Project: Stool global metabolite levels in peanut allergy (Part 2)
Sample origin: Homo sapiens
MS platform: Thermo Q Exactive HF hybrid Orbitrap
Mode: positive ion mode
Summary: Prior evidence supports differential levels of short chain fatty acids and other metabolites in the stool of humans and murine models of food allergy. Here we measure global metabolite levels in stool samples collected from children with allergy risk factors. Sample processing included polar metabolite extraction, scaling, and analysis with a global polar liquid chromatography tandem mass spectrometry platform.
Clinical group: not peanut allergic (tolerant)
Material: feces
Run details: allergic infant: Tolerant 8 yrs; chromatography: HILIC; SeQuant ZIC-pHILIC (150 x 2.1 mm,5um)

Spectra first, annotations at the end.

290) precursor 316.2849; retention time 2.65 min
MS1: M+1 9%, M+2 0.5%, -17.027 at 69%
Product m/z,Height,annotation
55.0551,6,C4H7+
57.0708,12,C4H9+
67.0550,6,C5H7+
69.0707,5,C5H9+
71.0864,9,C5H11+
81.0706,8,C6H9+
83.0863,8,C6H11+
95.0864,5,C7H11+
97.1017,9,C7H13+
111.1173,5,C8H15+
123.1174,5,C9H15+
125.1329,4,C9H17+
141.1277,10,C9H17O+
179.1433,2,
245.2271,9,C18H29+ (H9NO3 lost)
253.2525,5,C17H33O+ (CH5NO2 lost)
263.2368,12,C18H31O+ (2 H2O + NH3 lost)
281.2469,7,C18H33O2+ (H2O + NH3 lost)
299.2582,100,C18H35O3+ (NH3 lost)
292) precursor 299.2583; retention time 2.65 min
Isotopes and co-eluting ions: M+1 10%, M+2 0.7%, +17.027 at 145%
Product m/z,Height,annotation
55.0551,14,C4H7+
57.0708,34,C4H9+
67.0551,19,C5H7+
69.0707,15,C5H9+
71.0863,23,C5H11+
79.0549,8,C6H7+
81.0706,29,C6H9+
83.0862,21,C6H11+
95.0860,17,C7H11+
97.1018,23,C7H13+
107.0862,7,C8H11+
109.1016,11,C8H13+
111.1173,14,C8H15+
121.1015,2,C9H13+
123.1171,14,C9H15+
125.1328,5,C9H17+
133.1016,6,C10H13+
135.1174,4,C10H15+
137.1327,2,C10H17+
141.1275,31,C9H17O+
147.1171,5,C11H15+
149.1328,4,C11H17+
151.1121,4,C10H15O+
161.1326,5,C12H17+
163.1483,5,C12H19+
165.1272,5,
167.1436,5,C11H19O+
175.1483,2,
179.1435,5,
179.1799,4,C13H23+
193.1597,4,
245.2262,16,C18H29+ (3 H2O lost)
253.2528,13,C17H33O+ (CH2O2 lost)
263.2373,20,C18H31O+ (2 H2O lost)
281.2478,13,C18H33O2+ (H2O lost)
299.2581,100,C18H35O3+ precursor
294) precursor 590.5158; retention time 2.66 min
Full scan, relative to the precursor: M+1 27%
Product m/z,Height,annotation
55.0553,11,C4H7+
67.0551,56,C5H7+
69.0709,11,C5H9+
78.8887,3,
78.9090,2,
78.9139,2,
79.0551,13,C6H7+
81.0706,46,C6H9+
83.0863,3,
91.0550,8,C7H7+
93.0706,12,C7H9+
95.0862,36,C7H11+
97.1020,2,
105.0703,4,
107.0864,4,C8H11+
109.1018,13,C8H13+
119.0861,3,
121.1017,5,C9H13+
121.9426,2,
123.1172,4,C9H15+
131.0866,3,
133.1021,3,
135.1176,2,
137.1333,10,C10H17+
149.1328,3,
161.1331,4,C12H17+
173.1331,3,
175.1468,2,
243.2106,3,
261.2214,4,
279.2322,64,C18H31O2+
293.2477,36,C19H33O2+
555.4760,14,C37H63O3+ (H2O + NH3 lost)
573.4875,100,C37H65O4+ (NH3 lost)
314) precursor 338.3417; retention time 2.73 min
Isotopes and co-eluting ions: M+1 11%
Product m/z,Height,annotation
55.0551,5,C4H7+
57.0708,3,C4H9+
67.0552,1,C5H7+
69.0706,2,C5H9+
74.0607,1,
81.0707,1,C6H9+
83.0863,3,C6H11+
88.0764,2,C4H10NO+
95.0859,1,
97.1014,1,C7H13+
100.0763,1,
107.8657,1,
111.1174,1,
135.1167,1,
256.2637,23,C16H34NO+ (C6H10 lost)
300.3651,2,
303.3045,1,
321.3161,3,C22H41O+ (NH3 lost)
338.3419,100,C22H44NO+ precursor
324) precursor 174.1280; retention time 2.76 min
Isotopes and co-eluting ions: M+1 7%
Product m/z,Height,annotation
77.9510,1,
78.0681,1,
91.0549,3,C7H7+ (C5H9N lost)
106.0657,1,C7H8N+ (C5H8 lost)
117.0576,3,C8H7N+•
118.0653,6,C8H8N+ (C4H8 lost)
121.0825,1,
130.0654,3,C9H8N+ (C3H8 lost)
131.0734,1,
132.0810,12,C9H10N+ (C3H6 lost)
144.0810,9,C10H10N+ (C2H6 lost)
145.0887,2,C10H11N+•
158.0974,5,C11H12N+ (CH4 lost)
159.1047,4,C11H13N+•
174.1280,100,C12H16N+ precursor
368) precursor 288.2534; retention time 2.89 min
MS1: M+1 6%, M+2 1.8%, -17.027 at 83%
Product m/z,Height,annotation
57.0709,4,
67.0549,4,
69.0709,4,
72.0452,3,
77.9158,2,
77.9426,2,
77.9573,3,
78.0130,3,
81.0708,4,
83.0859,2,
85.1020,4,
88.0224,4,
95.0861,3,
97.1020,4,C7H13+
107.8751,4,
109.1014,3,
111.1177,2,
113.0965,16,C7H13O+
137.1331,2,
151.1480,2,
180.8617,2,
182.0639,2,
217.1955,9,C16H25+ (H9NO3 lost)
225.2212,4,C15H29O+ (CH5NO2 lost)
235.2050,8,C16H27O+ (2 H2O + NH3 lost)
253.2164,8,C16H29O2+ (H2O + NH3 lost)
271.2267,100,C16H31O3+ (NH3 lost)
379) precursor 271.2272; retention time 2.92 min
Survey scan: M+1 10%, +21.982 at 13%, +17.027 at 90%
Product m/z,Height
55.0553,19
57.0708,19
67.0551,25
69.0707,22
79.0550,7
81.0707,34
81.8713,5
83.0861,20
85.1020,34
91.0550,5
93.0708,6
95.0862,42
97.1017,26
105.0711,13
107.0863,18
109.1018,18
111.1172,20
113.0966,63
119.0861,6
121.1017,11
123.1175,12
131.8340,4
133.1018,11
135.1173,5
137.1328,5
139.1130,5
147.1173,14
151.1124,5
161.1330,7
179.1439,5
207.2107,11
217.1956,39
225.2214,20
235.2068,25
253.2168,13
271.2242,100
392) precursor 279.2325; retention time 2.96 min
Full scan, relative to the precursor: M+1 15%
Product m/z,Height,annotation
55.0190,2,
55.0551,10,C4H7+
57.0709,3,C4H9+
65.0397,5,C5H5+
67.0550,49,C5H7+
69.0708,8,C5H9+
71.0866,5,C5H11+
79.0550,12,C6H7+
81.0707,46,C6H9+
83.0866,4,C6H11+
91.0552,4,C7H7+
93.0706,12,C7H9+
95.0862,42,C7H11+
99.0812,5,C6H11O+
107.0863,6,C8H11+
109.1018,18,C8H13+
113.0969,4,C7H13O+
119.0864,5,C9H11+
121.1017,8,C9H13+
123.1171,12,C9H15+
133.1014,2,
135.1176,7,C10H15+
137.1324,10,C10H17+
147.1174,5,C11H15+
149.0236,31,
149.1333,5,C11H17+
151.1485,5,C11H19+
153.1274,4,C10H17O+
161.1323,3,C12H17+
165.1282,2,C11H17O+
167.1435,2,C11H19O+
173.1328,2,
209.1544,2,
243.2103,5,C18H27+ (2 H2O lost)
261.2212,11,C18H29O+ (H2O lost)
279.2321,100,C18H31O2+ precursor
426) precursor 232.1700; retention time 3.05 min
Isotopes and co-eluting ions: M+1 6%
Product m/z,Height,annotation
117.0577,2,
118.0654,8,C8H8N+
132.0810,14,C9H10N+
144.0808,7,C10H10N+ (C5H12O lost)
145.0887,4,
158.0960,6,C11H12N+ (C4H10O lost)
159.1040,6,
174.1278,100,C12H16N+ (C3H6O lost)
232.1696,55,C15H22NO+ precursor
437) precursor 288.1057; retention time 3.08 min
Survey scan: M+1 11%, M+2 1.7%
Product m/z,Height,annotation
72.0452,96,C3H6NO+
72.9988,8,
79.0547,4,
88.0222,100,C3H6NS+
107.0496,39,C7H7O+
182.0635,33,C9H12NOS+
194.0634,21,C10H12NOS+ (C6H6O lost)
271.2272,11,
288.1050,55,C16H18NO2S+ precursor
455) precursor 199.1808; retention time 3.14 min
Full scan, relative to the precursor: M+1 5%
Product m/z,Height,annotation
55.0551,10,C4H7+
72.0451,9,C3H6NO+
74.0972,100,C4H12N+
83.0865,6,C6H11+
86.0971,4,C5H12N+
100.0763,27,C5H10NO+ (C6H13N lost)
199.1806,98,C11H23N2O+ precursor
456) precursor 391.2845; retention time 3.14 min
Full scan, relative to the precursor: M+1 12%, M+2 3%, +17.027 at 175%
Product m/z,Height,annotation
55.0551,5,
67.0550,10,
79.0550,10,C6H7+
81.0706,10,C6H9+
91.0548,14,C7H7+
93.0705,10,C7H9+
95.0861,8,C7H11+
105.0704,15,C8H9+
107.0859,8,C8H11+
109.1016,4,C8H13+
117.0701,5,C9H9+
119.0858,10,C9H11+
121.1016,4,C9H13+
129.0700,3,
131.0858,7,C10H11+
133.1013,6,C10H13+
143.0856,6,C11H11+
145.1013,22,C11H13+
147.1169,6,C11H15+
149.1325,6,C11H17+
157.1012,4,C12H13+
159.1171,5,C12H15+
161.1326,4,C12H17+
171.1167,3,C13H15+
199.1478,4,C15H19+
201.1638,3,C15H21+
213.1638,3,C16H21+
215.1794,7,C16H23+
245.1538,4,C16H21O2+
309.2575,59,C23H33+ (CH6O4 lost)
319.2425,6,C24H31+ (H8O4 lost)
327.2678,11,C23H35O+ (CH2O2 + H2O lost)
337.2525,20,C24H33O+ (3 H2O lost)
355.2632,60,C24H35O2+ (2 H2O lost)
373.2736,100,C24H37O3+ (H2O lost)
391.2839,52,C24H39O4+ precursor
462) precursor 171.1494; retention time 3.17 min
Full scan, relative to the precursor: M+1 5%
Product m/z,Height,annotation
55.0551,14,C4H7+
72.0451,42,C3H6NO+ (C6H13N lost)
83.0863,7,C6H11+ (C3H8N2O lost)
89.0716,41,C3H9N2O+ (C6H10 lost)
125.1077,1,
171.1493,100,C9H19N2O+ precursor
468) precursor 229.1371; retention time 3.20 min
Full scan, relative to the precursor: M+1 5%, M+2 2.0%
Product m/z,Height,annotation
55.0551,9,C4H7+
70.0660,9,C4H8N+
83.0862,9,C6H11+
86.0065,11,C3H4NS+
88.0763,100,C4H10NO+
130.0322,25,C5H8NOS+ (C6H13N lost)
142.0685,2,
229.1370,58,C11H21N2OS+ precursor
470) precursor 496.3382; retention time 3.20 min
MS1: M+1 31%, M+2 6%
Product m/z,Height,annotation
56.0503,1,
60.0816,8,C3H10N+
71.0737,9,
86.0971,27,C5H12N+
98.9847,9,H4O4P+
104.1075,53,C5H14NO+
125.0000,15,C2H6O4P+
184.0734,68,C5H15NO4P+
258.1104,2,
313.2746,3,
478.3301,5,C24H49NO6P+ (H2O lost)
479.2766,2,
487.7914,1,
496.3398,100,C24H51NO7P+ precursor
471) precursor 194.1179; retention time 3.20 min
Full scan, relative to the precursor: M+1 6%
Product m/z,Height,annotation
55.0551,5,C4H7+
70.0658,3,
79.0549,11,C6H7+
88.0763,48,C4H10NO+
95.0497,4,C6H7O+ (C5H9NO lost)
107.0496,85,C7H7O+ (C4H9NO lost)
124.1122,2,
138.1279,5,C9H16N+ (C2O2 lost)
146.0633,5,
152.1073,3,
166.1228,7,C10H16NO+ (CO lost)
194.1176,100,C11H16NO2+ precursor
488) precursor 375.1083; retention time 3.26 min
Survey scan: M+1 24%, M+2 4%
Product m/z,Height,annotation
68.9979,2,C3HO2+
69.0344,1,C4H5O+
79.0547,1,
81.0704,1,C6H9+
86.0739,1,
91.0550,1,C7H7+
93.0703,1,C7H9+
95.0859,1,
99.0444,3,C5H7O2+
105.0705,1,C8H9+
127.0393,4,C6H7O3+
134.0362,1,
135.0442,1,C8H7O2+
137.0231,3,C7H5O3+
139.0022,1,
168.0057,1,
183.0289,7,C8H7O5+
186.0161,1,
203.0336,1,C11H7O4+
211.0237,1,
216.0417,1,
230.0207,1,
231.0284,2,C12H7O5+
273.0398,1,C14H9O6+
285.0384,1,
299.0551,1,C16H11O6+ (C3H8O2 lost)
301.0342,1,C15H9O7+ (C4H10O lost)
311.2650,1,
327.0501,1,C17H11O7+ (C2H8O lost)
329.0648,1,
339.2640,1,
345.0603,15,C17H13O8+ (C2H6 lost)
357.2773,8,
360.0840,12,C18H16O8+•
375.1075,100,C19H19O8+ precursor
489) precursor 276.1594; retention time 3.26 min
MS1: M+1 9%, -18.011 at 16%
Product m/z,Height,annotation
67.0550,1,
69.0708,2,C5H9+
77.0392,1,
78.8994,1,
84.0816,1,C5H10N+
86.0971,7,C5H12N+
91.0551,1,
95.0499,1,
103.0547,1,
105.0342,1,
112.0761,2,C6H10NO+
123.0444,23,C7H7O2+
128.1074,1,C7H14NO+
138.0914,12,C8H12NO+
149.0600,1,C9H9O2+
152.1072,1,C9H14NO+
154.1221,2,C9H16NO+
230.1180,3,
276.1596,100,C16H22NO3+ precursor

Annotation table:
290 (316.2849): Ion formula C18H38NO3+; adduct and structure open.
292 (299.2583): Ion formula C18H35O3+; adduct and structure open. Confidence 1.00.
294 (590.5158): Ion C37H68NO4+, likely [M+NH4]+ of C37H64O4; structure open.
314 (338.3417): Ion formula C22H44NO+; adduct and structure open. Confidence 1.00.
324 (174.1280): C12H15N, seen as [M+H]+. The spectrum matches 2,2,4-Trimethyl-1,2-dihydroquinoline, CC1=CC(C)(C)Nc2ccccc21 (MSI level 2).
368 (288.2534): Ion formula C16H34NO3+; adduct and structure open. Class: Fatty Acyls. Confidence 1.00.
379 (271.2272): No annotation.
392 (279.2325): Ion formula C18H31O2+; adduct and structure open.
426 (232.1700): Ion C15H22NO+, likely [M+H]+ of C15H21NO; structure open. Confidence 0.89.
437 (288.1057): Ion C16H18NO2S+, likely [M+H]+ of C16H17NO2S; structure open. Confidence 0.79.
Chance of each structure for C16H17NO2S [M+H]+: CN(C)C(=S)Oc1ccc(Cc2ccccc2O)cc1 (in silico), p=20%; none of these, p=80%
455 (199.1808): Ion formula C11H23N2O+; adduct and structure open.
456 (391.2845): Neutral formula C24H38O4 ([M+H]+); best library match 12-Ketolithocholic acid, SMILES CC(CCC(=O)O)C1CCC2C3CCC4CC(O)CCC4(C)C3CC(=O)C12C. A positional isomer or stereoisomer could give the same spectrum.
462 (171.1494): Ion C9H19N2O+, likely [M+H]+ of C9H18N2O; structure open. Confidence 0.90.
Chance of each structure for C9H18N2O [M+H]+: 3-Cyclohexyl-1,1-dimethylurea, CN(C)C(=O)NC1CCCCC1, p=28%; none of these, p=72%
468 (229.1371): Ion formula C11H21N2OS+; adduct and structure open. Confidence 1.00.
470 (496.3382): lysophosphatidylcholine; LPC 16:0; C24H50NO7P; [M+H]+. Branching and the place of the chain on the backbone are not determined.
471 (194.1179): Ion C11H16NO2+, likely [M+H]+ of C11H15NO2; structure open. Confidence 0.93.
Chance of each structure for C11H15NO2 [M+H]+: 2-(morpholin-4-ylmethyl)phenol, Oc1ccccc1CN1CCOCC1, p=14%; none of these, p=86%
488 (375.1083): Ion C19H19O8+, likely [M+H]+ of C19H18O8; structure open.
Chance of each structure for C19H18O8 [M+H]+: COc1c(OC)c(OC)c2c(=O)cc(-c3ccc(O)c(O)c3)oc2c1OC, p=10%; none of these, p=90%
489 (276.1594): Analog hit: Piperanine | O=C(C=CCCc1ccc2c(c1)OCO2)N1CCCCC1 | [M+H]+ | delta -12.0000 | -C. So [M+H]+ of C16H21NO3. Treat the relationship as a lead only.
